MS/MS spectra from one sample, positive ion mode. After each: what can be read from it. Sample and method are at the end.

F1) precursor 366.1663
84.0446, 19 "C4H6NO+"
91.0543, 100 "C7H7+"
97.0651, 8 "C6H9O+"
107.0859, 3
108.0809, 55 "C7H10N+"
130.0498, 11 "C5H8NO3+"
133.1015, 3
151.1119, 11 "C10H15O+"
174.0920, 5 "C11H12NO+ (loss of C6H12N2O5)"
191.1181, 11 "C11H15N2O+ (loss of C6H9NO5)"
220.0972, 43 "C12H14NO3+ (loss of C5H10N2O3)"
237.1238, 47 "C12H17N2O3+ (loss of C5H7NO3)"
245.0566, 3
366.1663, 7 "C17H24N3O6+ precursor"
Annotation: Likely formula C17H23N3O6 ([M+H]+, ion C17H24N3O6+). Likely class: Carboxylic acids and derivatives. It comes off at 1.5 min.
Chance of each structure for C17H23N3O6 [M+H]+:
  NC(CCC(=O)NC(CCC(=O)NCc1ccccc1)C(=O)O)C(=O)O (in silico): 23%
  other: 77%

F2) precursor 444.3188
84.0811, 19 "C5H10N+"
86.0967, 19 "C5H12N+"
129.1023, 100 "C6H13N2O+"
183.1492, 6 "C10H19N2O+"
217.1544, 10 "C10H21N2O3+"
228.1707, 23 "C11H22N3O2+"
270.1816, 12 "C13H24N3O3+ (loss of C8H18N2O2)"
323.2451, 4 "C17H31N4O2+ (loss of C4H11NO3)"
341.2554, 11 "C17H33N4O3+ (loss of C4H9NO2)"
345.2490, 4
444.3192, 11 "C21H42N5O5+ precursor"
Annotation: Likely formula C21H41N5O5 ([M+H]+, ion C21H42N5O5+). It comes off at 1.9 min.

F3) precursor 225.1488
85.0650, 10 "C5H9O+ (loss of C8H12O2)"
93.0700, 5 "C7H9+ (loss of C6H12O3)"
95.0857, 100 "C7H11+ (loss of C6H10O3)"
107.0857, 10 "C8H11+ (loss of C5H10O3)"
113.0598, 8
119.0857, 14 "C9H11+ (loss of C4H10O3)"
121.1013, 8 "C9H13+ (loss of C4H8O3)"
123.0805, 36 "C8H11O+ (loss of C5H10O2)"
135.1169, 18 "C10H15+ (loss of C3H6O3)"
147.1170, 5 "C11H15+ (loss of C2H6O3)"
149.0963, 23 "C10H13O+ (loss of C3H8O2)"
161.1327, 8 "C12H17+ (loss of CH2O2 + H2O)"
165.1276, 7 "C11H17O+ (loss of C2H4O2)"
189.1275, 7 "C13H17O+ (loss of 2 H2O)"
Annotation: Level 3: related to the [M+H-H2O]+ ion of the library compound, CC(=O)CCCCC(=O)CCCCC(=O)O, with +CH2 (+14.0157 Da). 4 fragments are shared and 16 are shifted. Ion formula C13H21O3+. The scaffold is a hypothesis. It comes off at 1.9 min.

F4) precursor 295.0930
85.0285, 14
88.0217, 11
88.0395, 43 "C3H6NO2+"
94.0652, 39 "C6H8N+"
97.0284, 5
104.0342, 12 "C3H6NO3+ (loss of C10H9NO3)"
122.0096, 5
146.0601, 100 "C9H8NO+ (loss of C4H7NO5)"
156.0298, 11
174.0400, 23 "C6H8NO5+ (loss of C7H7NO)"
174.0551, 61 "C10H8NO2+ (loss of C3H7NO4)"
192.0656, 9 "C10H10NO3+ (loss of C3H5NO3)"
202.0347, 15 "C7H8NO6+ (loss of C6H7N)"
295.0952, 5 "C13H15N2O6+ precursor"
Annotation: Level 3: related to the [M+H]+ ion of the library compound, CC(=O)NC(CC(=O)c1ccccc1N)C(=O)O, with +CO2 (+43.9898 Da). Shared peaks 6, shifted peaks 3. Formula C13H14N2O6, [M+H]+. Likely change: a carboxyl group added. The scaffold is a hypothesis. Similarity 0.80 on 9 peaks. It comes off at 2.1 min.

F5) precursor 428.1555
115.0755, 3
130.0864, 11 "C6H12NO2+"
137.0234, 100 "C7H5O3+"
299.0760, 15 "C13H15O8+ (loss of C6H11NO2)"
Annotation: Ion formula C19H26NO10+; adduct and structure open. It comes off at 2.1 min.

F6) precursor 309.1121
83.0855, 2
85.0286, 12 "C4H5O2+"
111.1169, 8
129.1274, 8
145.0498, 2 "C6H9O4+ (loss of C13H8)"
277.0867, 11 "C18H13O3+ (loss of CH4O)"
294.0892, 35 "C18H14O4+•"
309.1118, 100 "C19H17O4+ precursor"
Annotation: Best ion formula, uncertain: C19H17O4+. It comes off at 2.1 min.

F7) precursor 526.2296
107.0492, 12 "C7H7O+"
119.0494, 11 "C8H7O+"
131.0494, 17 "C9H7O+"
133.0649, 50 "C9H9O+"
137.0599, 100 "C8H9O2+"
145.0651, 16 "C10H9O+"
147.0440, 8 "C9H7O2+"
149.0600, 18 "C9H9O2+"
151.0754, 8 "C9H11O2+"
157.0652, 18 "C11H9O+"
161.0601, 12 "C10H9O2+"
163.0754, 9 "C10H11O2+"
175.0756, 18 "C11H11O2+"
281.1176, 10
Annotation: Level 3: related to the [M+NH4]+ ion of a known compound, COc1ccc(C(OC2OC(CO)C(O)C(O)C2O)C(CO)Oc2ccc(C=CCO)cc2OC)cc1O, with -CH2O (-30.0106 Da). (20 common, 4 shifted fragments) Ion C25H36NO11+, neutral C25H32O11. The link is tentative. It comes off at 2.2 min.

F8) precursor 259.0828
93.0444, 1
97.0283, 1
158.0724, 1
188.0820, 21 "C10H10N3O+ (loss of C2HNO2)"
190.0980, 1
216.0771, 3 "C11H10N3O2+ (loss of HNCO)"
232.0720, 12 "C11H10N3O3+ (loss of HCN)"
234.0873, 4
235.7400, 1
259.0826, 100 "C12H11N4O3+ precursor"
Annotation: Likely formula C12H10N4O3 ([M+H]+, ion C12H11N4O3+). It comes off at 2.2 min.
Chance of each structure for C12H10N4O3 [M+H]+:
  8-methoxy-7-methyl-1H-benzo[g]pteridine-2,4-dione, COc1cc2nc3[nH]c(=O)[nH]c(=O)c3nc2cc1C: 9%
  11-hydroxylumichrome, Cc1cc2nc3[nH]c(=O)[nH]c(=O)c3nc2cc1CO: 7%
  other: 84%

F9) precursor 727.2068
97.0286, 7 "C5H5O2+"
109.0285, 8 "C6H5O2+"
127.0392, 8 "C6H7O3+"
242.1753, 4
258.1699, 43
287.0541, 6
299.0549, 35 "C16H11O6+"
329.0657, 100 "C17H13O7+"
353.0665, 27 "C19H13O7+"
383.0750, 13
395.0760, 11 "C21H15O8+"
413.0882, 12 "C21H17O9+"
431.0966, 16 "C21H19O10+"
449.1075, 16 "C21H21O11+"
Annotation: Likely formula C32H38O19 ([M+H]+, ion C32H39O19+). It comes off at 2.3 min.

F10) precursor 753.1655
121.0287, 13 "C7H5O2+"
131.0492, 8 "C9H7O+"
132.0530, 3
161.0603, 4 "C10H9O2+"
163.0761, 2 "C10H11O2+"
187.0770, 2
321.0370, 11 "C16H10NaO6+"
351.0498, 3 "C19H11O7+"
381.0574, 4 "C18H14NaO8+"
435.0695, 8 "C21H16NaO9+"
453.0793, 34 "C21H18NaO10+"
471.0889, 14 "C21H20NaO11+"
633.1238, 3
753.1639, 100 "C34H34NaO18+ precursor"
Annotation: Likely formula C34H34O18 ([M+Na]+, ion C34H34NaO18+). This ion alone may not settle the call. It comes off at 2.3 min.

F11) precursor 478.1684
91.8849, 3
128.8401, 3
132.1017, 4 "C6H14NO2+"
162.0560, 12 "C9H8NO2+"
163.0590, 5
308.0428, 3
478.1693, 100 "C21H29NNaO10+ precursor"
Annotation: Likely formula C21H29NO10 ([M+Na]+, ion C21H29NNaO10+). This ion alone may not settle the call. It comes off at 2.3 min.

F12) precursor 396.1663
83.0494, 2
84.0809, 5
111.0444, 4 "C6H7O2+"
121.0286, 100 "C7H5O2+"
130.0865, 10
249.0762, 14 "C13H13O5+ (loss of C6H13NO3)"
250.1069, 4
267.0861, 4
Annotation: Level 4: C19H26NO8+. It comes off at 2.4 min.

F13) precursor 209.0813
84.9599, 24
91.0543, 18 "C7H7+ (loss of C4H6O4)"
93.0338, 26 "C6H5O+ (loss of C5H8O3)"
93.0702, 18 "C7H9+ (loss of C4H4O4)"
97.0651, 20 "C6H9O+ (loss of C5H4O3)"
106.0415, 57 "C7H6O+•"
109.0650, 27 "C7H9O+ (loss of C4H4O3)"
121.0651, 67 "C8H9O+ (loss of C3H4O3)"
125.0600, 22 "C7H9O2+ (loss of C4H4O2)"
149.0600, 100 "C9H9O2+ (loss of C2H4O2)"
153.0916, 30 "C9H13O2+ (loss of C2O2)"
177.0550, 30 "C10H9O3+ (loss of CH4O)"
181.0863, 22 "C10H13O3+ (loss of CO)"
209.0811, 17 "C11H13O4+ precursor"
Annotation: Ion formula C11H13O4+; adduct and structure open. It comes off at 2.4 min.

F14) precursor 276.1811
95.0843, 5
96.0811, 5 "C6H10N+ (loss of C7H16O5)"
99.0805, 57 "C6H11O+ (loss of C7H15NO4)"
100.0757, 6 "C5H10NO+ (loss of C8H16O4)"
104.0705, 5 "C4H10NO2+ (loss of C9H16O3)"
142.0865, 32 "C7H12NO2+ (loss of C6H14O3)"
143.9899, 4
156.9603, 5
160.0971, 100 "C7H14NO3+ (loss of C6H12O2)"
276.1800, 45 "C13H26NO5+ precursor"
Annotation: Ion formula C13H26NO5+; adduct and structure open. It comes off at 2.4 min.

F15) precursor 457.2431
110.0473, 1
203.0529, 14 "C6H12NaO6+"
277.1779, 22 "C15H26NaO3+ (loss of C6H12O6)"
279.1937, 13 "C15H28NaO3+ (loss of C6H10O6)"
335.1510, 1
457.2437, 100 "C21H38NaO9+ precursor"
Annotation: Likely formula C21H38O9 ([M+Na]+, ion C21H38NaO9+). It comes off at 2.5 min.

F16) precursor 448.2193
85.0286, 21 "C4H5O2+"
97.0288, 9 "C5H5O2+"
115.0388, 7 "C5H7O3+"
119.0857, 100 "C9H11+"
127.0391, 8 "C6H7O3+"
131.0493, 54 "C9H7O+"
145.0499, 9 "C6H9O4+"
148.0521, 14 "C9H8O2+•"
161.0598, 9 "C10H9O2+"
163.0755, 71 "C10H11O2+"
180.0782, 7
195.1023, 10 "C11H15O3+"
237.1119, 13 "C13H17O4+"
269.1392, 15 "C14H21O5+ (loss of C6H13NO5)"
Annotation: Likely formula C20H30O10 ([M+NH4]+, ion C20H34NO10+). It comes off at 2.5 min.
Chance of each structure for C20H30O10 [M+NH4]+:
  COCC=Cc1ccc(OC(CO)COC2OC(CO)C(O)C(O)C2O)c(OC)c1: 14%
  other: 86%

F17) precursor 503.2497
107.0484, 3
107.0856, 4 "C8H11+"
109.0648, 4
121.1010, 5 "C9H13+"
133.1013, 100 "C10H13+"
135.0805, 4 "C9H11O+"
137.0963, 38 "C9H13O+"
145.0500, 3
149.1325, 12 "C11H17+"
173.1328, 9 "C13H17+"
191.1432, 60 "C13H19O+"
209.1541, 38 "C13H21O2+"
298.9189, 3
311.3811, 3
Annotation: Ion formula C24H39O11+; adduct and structure open. It comes off at 2.5 min.

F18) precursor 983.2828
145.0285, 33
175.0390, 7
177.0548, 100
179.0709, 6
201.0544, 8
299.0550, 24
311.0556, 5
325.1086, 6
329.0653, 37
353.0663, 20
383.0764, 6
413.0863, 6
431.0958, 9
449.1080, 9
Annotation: Unassigned. It comes off at 2.5 min.

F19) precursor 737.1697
91.9086, 1
121.0284, 9 "C7H5O2+"
173.9174, 1
305.0406, 8
333.0378, 2 "C17H10NaO6+"
335.0533, 4 "C17H12NaO6+"
347.0541, 2
365.0647, 2
419.0735, 5 "C21H16NaO8+"
437.0856, 27
455.0945, 13 "C21H20NaO10+"
617.1288, 7
737.1696, 100 "C34H34NaO17+ precursor"
Annotation: Likely formula C34H34O17 ([M+Na]+, ion C34H34NaO17+). It comes off at 2.5 min.
Chance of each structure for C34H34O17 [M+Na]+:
  O=C(OCC1OC(OC2C(c3c(O)cc(O)c4c(=O)cc(-c5ccc(O)cc5)oc34)OC(CO)C(O)C2O)C(O)C(O)C1O)c1ccc(O)cc1 (in silico): 8%
  O=C(OCC1OC(OC2C(c3c(O)cc4oc(-c5ccc(O)cc5)cc(=O)c4c3O)OC(CO)C(O)C2O)C(O)C(O)C1O)c1ccc(O)cc1 (in silico): 6%
  other: 86%

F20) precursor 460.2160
94.0390, 2
154.0479, 6 "C5H9NNaO3+"
178.1203, 15 "C9H17NNaO+"
179.1045, 2 "C9H16NaO2+"
192.1358, 2 "C10H19NNaO+"
201.0375, 1
203.0523, 3 "C6H12NaO6+"
250.1417, 4 "C12H21NNaO3+"
264.1557, 1
280.1519, 24 "C13H23NNaO4+ (loss of C6H12O6)"
282.1676, 38 "C13H25NNaO4+ (loss of C6H10O6)"
298.1627, 8 "C13H25NNaO5+ (loss of C6H10O5)"
324.1774, 1
460.2156, 100 "C19H35NNaO10+ precursor"
Annotation: Likely formula C19H35NO10 ([M+Na]+, ion C19H35NNaO10+). It comes off at 2.5 min.

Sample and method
Organism: Cucumis melo
Acquired on: Q Exactive
Treatment: Bacillus FZB42
Material: stem 5
Dataset: bacterized plants
Repository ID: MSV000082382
